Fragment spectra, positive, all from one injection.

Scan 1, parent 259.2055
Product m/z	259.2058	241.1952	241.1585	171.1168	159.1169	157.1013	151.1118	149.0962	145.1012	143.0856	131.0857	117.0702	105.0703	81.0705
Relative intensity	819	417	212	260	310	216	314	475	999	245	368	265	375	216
annotation	C18H27O+ (precursor)	C18H25+	-	C13H15+	C12H15+	C12H13+	C10H15O+	C10H13O+	C11H13+	C11H11+	C10H11+	C9H9+	C8H9+	C6H9+
Ion formula C18H27O+; adduct and structure open. Estimated probability 1.00. Retention 667 s.

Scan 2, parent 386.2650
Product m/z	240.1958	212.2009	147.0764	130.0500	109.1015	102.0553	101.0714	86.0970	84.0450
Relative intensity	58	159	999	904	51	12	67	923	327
annotation	C14H26NO2+	C13H26NO+	C5H11N2O3+	C5H8NO3+	C8H13+	-	C4H9N2O+	C5H12N+	C4H6NO+
Likely formula C19H35N3O5 ([M+H]+, ion C19H36N3O5+). Estimated probability 0.95. Retention 650 s.
Ranked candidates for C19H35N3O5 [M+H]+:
  CCCCCCCCCCCC(=O)NCC(=O)NC(CCC(N)=O)C(=O)O (0.06)
  CCCCCCCC(=O)NC(CC(C)C)C(=O)NC(CCC(N)=O)C(=O)O (in silico) (0.03)
  CCCCCCCC(=O)NC(C(=O)NC(CCC(N)=O)C(=O)O)C(C)CC (in silico) (0.03)
  something else (0.88)

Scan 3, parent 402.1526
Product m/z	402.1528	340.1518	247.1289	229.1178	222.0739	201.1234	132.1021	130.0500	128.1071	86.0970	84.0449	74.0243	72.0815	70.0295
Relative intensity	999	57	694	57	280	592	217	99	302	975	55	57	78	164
annotation	C19H25NNaO7+ (precursor)	C18H23NNaO4+	-	-	C9H13NNaO4+	-	C6H14NO2+	C5H8NO3+	C7H14NO+	C5H12N+	C4H6NO+	C2H4NO2+	C4H10N+	C3H4NO+
Ion formula C19H25NNaO7+; adduct and structure open. This ion alone may not settle the call. Estimated probability 0.94. Retention 691 s.

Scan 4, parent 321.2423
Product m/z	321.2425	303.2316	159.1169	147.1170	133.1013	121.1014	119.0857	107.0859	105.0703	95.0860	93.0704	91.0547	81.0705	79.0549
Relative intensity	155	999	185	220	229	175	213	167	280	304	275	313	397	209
annotation	C20H33O3+ (precursor)	C20H31O2+	C12H15+	C11H15+	C10H13+	C9H13+	C9H11+	C8H11+	C8H9+	C7H11+	C7H9+	C7H7+	C6H9+	C6H7+
Ion formula C20H33O3+; adduct and structure open. Estimated probability 1.00. Retention 702 s.

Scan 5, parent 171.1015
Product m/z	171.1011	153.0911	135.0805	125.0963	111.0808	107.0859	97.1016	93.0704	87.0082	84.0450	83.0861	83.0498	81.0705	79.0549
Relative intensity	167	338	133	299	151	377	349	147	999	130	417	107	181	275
annotation	C9H15O3+ (precursor)	C9H13O2+	C9H11O+	C8H13O+	C7H11O+	C8H11+	C7H13+	C7H9+	C3H3O3+	-	C6H11+	C5H7O+	C6H9+	C6H7+
Ion formula C9H15O3+; adduct and structure open. Estimated probability 1.00. Retention 632 s.

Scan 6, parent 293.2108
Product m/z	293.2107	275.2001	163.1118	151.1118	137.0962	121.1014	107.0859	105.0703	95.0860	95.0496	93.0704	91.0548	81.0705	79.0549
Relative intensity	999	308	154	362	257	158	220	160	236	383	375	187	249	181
annotation	C18H29O3+ (precursor)	C18H27O2+	C11H15O+	C10H15O+	C9H13O+	C9H13+	C8H11+	C8H9+	C7H11+	C6H7O+	C7H9+	C7H7+	C6H9+	C6H7+
Ion formula C18H29O3+; adduct and structure open. Estimated probability 1.00. Retention 682 s.

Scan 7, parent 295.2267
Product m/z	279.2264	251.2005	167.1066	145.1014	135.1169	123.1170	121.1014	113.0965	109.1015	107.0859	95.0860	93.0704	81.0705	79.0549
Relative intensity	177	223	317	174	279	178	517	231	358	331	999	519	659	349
annotation	-	C16H27O2+	C10H15O2+	C11H13+	C10H15+	C9H15+	C9H13+	C7H13O+	C8H13+	C8H11+	C7H11+	C7H9+	C6H9+	C6H7+
Precursor ion composition C18H31O3+; no structure assigned. Retention 666 s.

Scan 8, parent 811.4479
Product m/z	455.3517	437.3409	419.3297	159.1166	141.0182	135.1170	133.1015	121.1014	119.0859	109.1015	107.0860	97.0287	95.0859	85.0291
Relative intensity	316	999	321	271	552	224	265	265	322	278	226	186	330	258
annotation	C30H47O3+	C30H45O2+	-	C12H15+	C6H5O4+	C10H15+	C10H13+	C9H13+	C9H11+	C8H13+	C8H11+	C5H5O2+	C7H11+	C4H5O2+
Spinasaponin B, CC1(C)CCC2(C(=O)O)CCC3(C)C(=CCC4C5(C)CCC(OC6OC(C(=O)O)C(O)C(OC7OC(CO)C(O)C(O)C7O)C6O)C(C)(CO)C5CCC43C)C2C1 or a close isomer (C42H66O15, [M+H]+). Estimated probability 0.90. Retention 706 s.

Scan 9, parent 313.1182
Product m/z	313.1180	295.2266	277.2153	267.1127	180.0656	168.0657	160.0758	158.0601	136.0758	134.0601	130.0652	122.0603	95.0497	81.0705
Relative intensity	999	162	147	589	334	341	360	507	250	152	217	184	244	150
annotation	C17H17N2O4+ (precursor)	-	-	C16H15N2O2+	C9H10NO3+	C8H10NO3+	C10H10NO+	C10H8NO+	C8H10NO+	C8H8NO+	C9H8N+	C7H8NO+	C6H7O+	C6H9+
Likely formula C17H16N2O4 ([M+H]+, ion C17H17N2O4+). Estimated probability 0.82. Retention 641 s.

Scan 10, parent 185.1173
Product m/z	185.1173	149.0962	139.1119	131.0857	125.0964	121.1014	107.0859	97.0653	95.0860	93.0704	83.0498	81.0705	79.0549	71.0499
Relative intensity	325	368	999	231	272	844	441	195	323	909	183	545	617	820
annotation	C10H17O3+ (precursor)	C10H13O+	C9H15O+	C10H11+	C8H13O+	C9H13+	C8H11+	C6H9O+	C7H11+	C7H9+	C5H7O+	C6H9+	C6H7+	C4H7O+
Level 4: C10H17O3+. Retention 668 s.

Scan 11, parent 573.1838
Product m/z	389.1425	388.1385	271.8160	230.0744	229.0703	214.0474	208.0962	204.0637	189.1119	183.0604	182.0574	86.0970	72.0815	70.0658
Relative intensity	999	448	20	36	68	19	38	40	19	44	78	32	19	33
No confident match or formula. Retention 718 s.

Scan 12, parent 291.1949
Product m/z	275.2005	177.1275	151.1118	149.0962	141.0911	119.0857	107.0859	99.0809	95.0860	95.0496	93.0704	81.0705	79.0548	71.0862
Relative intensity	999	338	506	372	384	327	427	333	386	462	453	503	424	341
annotation	-	-	C10H15O+	C10H13O+	-	C9H11+	C8H11+	-	C7H11+	C6H7O+	C7H9+	C6H9+	C6H7+	-
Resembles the [M+H-2H2O]+ spectrum of FA 18:2;O3 (m/z 293.2111); the precursor differs by -H2. (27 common, 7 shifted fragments) Ion formula C18H27O3+. The formula is firmer than the structure. Retention 725 s.

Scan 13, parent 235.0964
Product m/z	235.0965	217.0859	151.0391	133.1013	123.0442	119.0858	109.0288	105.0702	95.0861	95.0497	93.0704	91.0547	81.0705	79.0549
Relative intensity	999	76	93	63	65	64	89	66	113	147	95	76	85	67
annotation	C13H15O4+ (precursor)	C13H13O3+	C8H7O3+	C10H13+	C7H7O2+	C9H11+	C6H5O2+	C8H9+	C7H11+	C6H7O+	C7H9+	C7H7+	C6H9+	C6H7+
Ion formula C13H15O4+; adduct and structure open. Estimated probability 0.99. Retention 710 s.

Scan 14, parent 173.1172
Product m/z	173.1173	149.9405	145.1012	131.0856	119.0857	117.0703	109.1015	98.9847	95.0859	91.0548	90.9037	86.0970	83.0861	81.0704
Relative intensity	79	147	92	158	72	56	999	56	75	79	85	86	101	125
annotation	C9H17O3+ (precursor)	-	-	-	C9H11+	-	C8H13+	-	C7H11+	C7H7+	-	-	C6H11+	C6H9+
Likely formula C9H16O3 ([M+H]+, ion C9H17O3+). Estimated probability 0.92. Retention 687 s.

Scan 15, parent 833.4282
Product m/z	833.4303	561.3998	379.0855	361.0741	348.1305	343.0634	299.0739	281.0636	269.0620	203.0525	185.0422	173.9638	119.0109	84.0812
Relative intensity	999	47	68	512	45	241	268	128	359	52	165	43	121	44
annotation	C42H66NaO15+ (precursor)	-	C12H20NaO12+	C12H18NaO11+	-	C12H16NaO10+	C11H16NaO8+	C11H14NaO7+	-	C6H12NaO6+	C6H10NaO5+	-	C5H4NaO2+	-
Likely formula C42H66O15 ([M+Na]+, ion C42H66NaO15+). Estimated probability 0.93. Retention 668 s.
Ranked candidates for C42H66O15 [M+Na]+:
  CC1(C)CCC2(C(=O)O)CCC3(C)C(=CCC4C5(C)CCC(OC6OC(C(=O)O)C(O)C(O)C6OC6OC(CO)C(O)C(O)C6O)C(C)(CO)C5CCC43C)C2C1 (0.14)
  Azukisaponin III, CC1(C(=O)O)CCC2(C)CCC3(C)C(=CCC4C5(C)CCC(OC6OC(C(=O)O)C(O)C(O)C6OC6OC(CO)C(O)C(O)C6O)C(C)(CO)C5CCC43C)C2C1 (0.12)
  CC1(C)CCC2(C(=O)O)C(O)CC3(C)C(=CCC4C5(C)CCC(OC6OC(C(=O)O)C(O)(C7OC(CO)C(O)C(O)C7O)C(O)C6O)C(C)(C)C5CCC43C)C2C1 (0.04)
  something else (0.70)

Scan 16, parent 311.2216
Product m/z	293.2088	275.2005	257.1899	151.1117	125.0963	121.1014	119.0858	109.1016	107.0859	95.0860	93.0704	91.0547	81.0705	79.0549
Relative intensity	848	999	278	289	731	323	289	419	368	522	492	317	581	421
annotation	-	C18H27O2+	C18H25O+	C10H15O+	C8H13O+	C9H13+	C9H11+	C8H13+	C8H11+	C7H11+	C7H9+	C7H7+	C6H9+	C6H7+
Ion formula C18H31O4+; adduct and structure open. Likely class: Fatty Acyls. Estimated probability 1.00. Retention 721 s.

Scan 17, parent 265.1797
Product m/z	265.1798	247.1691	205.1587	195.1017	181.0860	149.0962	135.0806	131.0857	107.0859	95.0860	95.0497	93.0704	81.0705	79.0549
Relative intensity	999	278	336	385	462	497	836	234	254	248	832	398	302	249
annotation	C16H25O3+ (precursor)	C16H23O2+	-	C11H15O3+	-	C10H13O+	C9H11O+	C10H11+	C8H11+	C7H11+	C6H7O+	C7H9+	C6H9+	C6H7+
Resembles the [M+H-H2O]+ spectrum of FA 18:3;O2 (m/z 293.2111); the precursor differs by -C2H4. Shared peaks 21, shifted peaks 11. That gives C16H25O3+. Treat the relationship as a lead only. Retention 677 s.

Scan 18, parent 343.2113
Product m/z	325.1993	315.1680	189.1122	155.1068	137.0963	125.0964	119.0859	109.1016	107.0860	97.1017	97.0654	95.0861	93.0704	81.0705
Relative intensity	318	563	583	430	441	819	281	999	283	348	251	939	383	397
annotation	-	-	C9H17O4+	C9H15O2+	C9H13O+	C8H13O+	C9H11+	C8H13+	C8H11+	C7H13+	C6H9O+	C7H11+	C7H9+	C6H9+
Formula only (level 4): ion C18H31O6+; adduct uncertain. Retention 637 s.

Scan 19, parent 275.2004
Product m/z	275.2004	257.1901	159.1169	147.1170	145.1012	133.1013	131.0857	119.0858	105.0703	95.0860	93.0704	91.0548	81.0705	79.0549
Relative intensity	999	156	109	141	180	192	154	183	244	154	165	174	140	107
annotation	C18H27O2+ (precursor)	C18H25O+	C12H15+	C11H15+	C11H13+	C10H13+	C10H11+	C9H11+	C8H9+	C7H11+	C7H9+	C7H7+	C6H9+	C6H7+
FA 18:4+1O, C18H28O3, [M+H-H2O]+, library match (level 2). SMILES CCC=CCC1C(=O)C=CC1CCCCCCCC(=O)O The spectrum does not separate it from FA 18:4;O. Retention 717 s.

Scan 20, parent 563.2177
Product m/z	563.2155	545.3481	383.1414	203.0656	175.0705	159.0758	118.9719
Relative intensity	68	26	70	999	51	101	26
No confident match or formula. Retention 702 s.

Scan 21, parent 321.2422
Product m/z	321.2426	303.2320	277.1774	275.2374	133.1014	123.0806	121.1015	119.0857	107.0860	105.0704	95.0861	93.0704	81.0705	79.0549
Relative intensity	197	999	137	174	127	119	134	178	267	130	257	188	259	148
annotation	C20H33O3+ (precursor)	C20H31O2+	-	C19H31O+	C10H13+	C8H11O+	C9H13+	C9H11+	C8H11+	C8H9+	C7H11+	C7H9+	C6H9+	C6H7+
Ion formula C20H33O3+; adduct and structure open. Estimated probability 1.00. Retention 659 s.

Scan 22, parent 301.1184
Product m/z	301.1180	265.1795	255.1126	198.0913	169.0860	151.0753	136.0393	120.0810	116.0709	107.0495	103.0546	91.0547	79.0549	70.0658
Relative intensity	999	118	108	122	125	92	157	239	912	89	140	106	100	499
annotation	C16H17N2O4+ (precursor)	-	C15H15N2O2+	C13H12NO+	C9H13O3+	C9H11O2+	C7H6NO2+	C8H10N+	C5H10NO2+	C7H7O+	C8H7+	C7H7+	C6H7+	C4H8N+
Likely formula C16H16N2O4 ([M+H]+, ion C16H17N2O4+). Estimated probability 0.95. Retention 654 s.

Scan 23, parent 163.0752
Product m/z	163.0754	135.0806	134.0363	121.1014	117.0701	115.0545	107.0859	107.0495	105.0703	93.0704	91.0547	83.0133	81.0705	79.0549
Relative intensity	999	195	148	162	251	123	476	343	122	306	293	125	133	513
annotation	C10H11O2+ (precursor)	C9H11O+	C8H6O2+•	-	C9H9+	C9H7+	C8H11+	C7H7O+	C8H9+	C7H9+	C7H7+	C4H3O2+	C6H9+	C6H7+
Ion formula C10H11O2+; adduct and structure open. Estimated probability 1.00. Retention 643 s.

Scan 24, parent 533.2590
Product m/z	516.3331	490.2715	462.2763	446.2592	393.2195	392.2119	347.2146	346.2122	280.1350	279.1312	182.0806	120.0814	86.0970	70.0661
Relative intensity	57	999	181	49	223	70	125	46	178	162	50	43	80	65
Not annotated. Retention 662 s.

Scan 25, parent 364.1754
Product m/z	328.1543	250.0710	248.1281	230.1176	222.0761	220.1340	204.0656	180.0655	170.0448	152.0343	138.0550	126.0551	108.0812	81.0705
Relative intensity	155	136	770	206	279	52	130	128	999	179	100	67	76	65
annotation	C19H22NO4+	C12H12NO5+	C14H18NO3+	C14H16NO2+	C11H12NO4+	C13H18NO2+	C11H10NO3+	C9H10NO3+	C7H8NO4+	C7H6NO3+	C7H8NO2+	C6H8NO2+	C7H10N+	C6H9+
Ion formula C19H26NO6+; adduct and structure open. Estimated probability 0.99. Retention 688 s.

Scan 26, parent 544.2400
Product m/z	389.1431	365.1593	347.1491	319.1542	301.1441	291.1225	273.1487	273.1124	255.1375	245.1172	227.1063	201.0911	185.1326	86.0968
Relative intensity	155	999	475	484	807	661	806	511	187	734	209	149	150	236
annotation	-	C19H25O7+	C19H23O6+	C18H23O5+	C18H21O4+	C16H19O5+	C17H21O3+	C16H17O4+	C17H19O2+	C15H17O3+	C15H15O2+	C13H13O2+	C14H17+	-
Ion formula C25H38NO12+; adduct and structure open. Estimated probability 0.98. Retention 679 s.

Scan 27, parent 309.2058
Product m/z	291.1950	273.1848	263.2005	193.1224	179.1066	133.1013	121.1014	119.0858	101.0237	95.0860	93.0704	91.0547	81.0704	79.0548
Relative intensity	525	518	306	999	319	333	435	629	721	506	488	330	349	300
annotation	C18H27O3+	C18H25O2+	C17H27O2+	C12H17O2+	C11H15O2+	C10H13+	C9H13+	C9H11+	C4H5O3+	C7H11+	C7H9+	C7H7+	C6H9+	C6H7+
Ion formula C18H29O4+; adduct and structure open. Estimated probability 0.99. Retention 722 s.

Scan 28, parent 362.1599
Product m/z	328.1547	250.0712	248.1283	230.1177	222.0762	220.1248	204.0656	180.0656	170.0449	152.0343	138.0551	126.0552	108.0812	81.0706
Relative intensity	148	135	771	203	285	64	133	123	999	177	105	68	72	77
annotation	-	C12H12NO5+	C14H18NO3+	C14H16NO2+	C11H12NO4+	-	C11H10NO3+	C9H10NO3+	C7H8NO4+	C7H6NO3+	C7H8NO2+	C6H8NO2+	C7H10N+	C6H9+
Ion formula C19H24NO6+; adduct and structure open. Estimated probability 0.93. Retention 665 s.

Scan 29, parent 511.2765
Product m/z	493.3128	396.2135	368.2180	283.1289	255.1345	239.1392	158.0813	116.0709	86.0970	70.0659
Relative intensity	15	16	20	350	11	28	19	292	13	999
Unknown. Retention 663 s.

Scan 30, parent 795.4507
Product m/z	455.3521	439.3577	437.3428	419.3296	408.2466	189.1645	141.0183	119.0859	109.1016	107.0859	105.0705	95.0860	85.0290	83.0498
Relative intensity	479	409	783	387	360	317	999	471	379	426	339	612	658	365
annotation	C30H47O3+	C30H47O2+	C30H45O2+	-	C30H32O+•	C14H21+	C6H5O4+	C9H11+	C8H13+	C8H11+	C8H9+	C7H11+	C4H5O2+	C5H7O+
Best formula C42H66O14 as [M+H]+; not identified further. Retention 652 s.

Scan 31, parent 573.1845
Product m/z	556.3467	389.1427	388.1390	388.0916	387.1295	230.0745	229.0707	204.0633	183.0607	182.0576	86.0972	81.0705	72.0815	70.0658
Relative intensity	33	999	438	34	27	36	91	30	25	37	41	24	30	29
Not annotated. Retention 710 s.

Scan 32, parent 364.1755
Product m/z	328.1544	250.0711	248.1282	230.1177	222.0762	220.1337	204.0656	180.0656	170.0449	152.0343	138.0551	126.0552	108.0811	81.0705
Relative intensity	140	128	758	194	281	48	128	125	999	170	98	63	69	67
annotation	C19H22NO4+	C12H12NO5+	C14H18NO3+	C14H16NO2+	C11H12NO4+	C13H18NO2+	C11H10NO3+	C9H10NO3+	C7H8NO4+	C7H6NO3+	C7H8NO2+	C6H8NO2+	C7H10N+	C6H9+
Likely formula C19H25NO6 ([M+H]+, ion C19H26NO6+). Estimated probability 0.96. Retention 713 s.

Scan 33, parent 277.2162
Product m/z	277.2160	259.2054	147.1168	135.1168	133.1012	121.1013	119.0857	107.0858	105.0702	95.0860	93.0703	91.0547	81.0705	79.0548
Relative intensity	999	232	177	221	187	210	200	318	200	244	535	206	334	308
annotation	C18H29O2+ (precursor)	C18H27O+	C11H15+	C10H15+	C10H13+	C9H13+	C9H11+	C8H11+	C8H9+	C7H11+	C7H9+	C7H7+	C6H9+	C6H7+
Ion formula C18H29O2+; adduct and structure open. Estimated probability 1.00. Retention 677 s.

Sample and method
Source: Streptomyces pratensis
Instrument: Q Exactive
Study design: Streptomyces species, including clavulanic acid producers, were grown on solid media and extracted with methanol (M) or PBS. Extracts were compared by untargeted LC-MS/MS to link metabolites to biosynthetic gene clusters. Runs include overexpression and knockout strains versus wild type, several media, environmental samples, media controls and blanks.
Medium: SY
Extract: PBS
Genotype: wild type
Project: Comparative genomics metabolomics analysis of Streptomyces species
Keywords: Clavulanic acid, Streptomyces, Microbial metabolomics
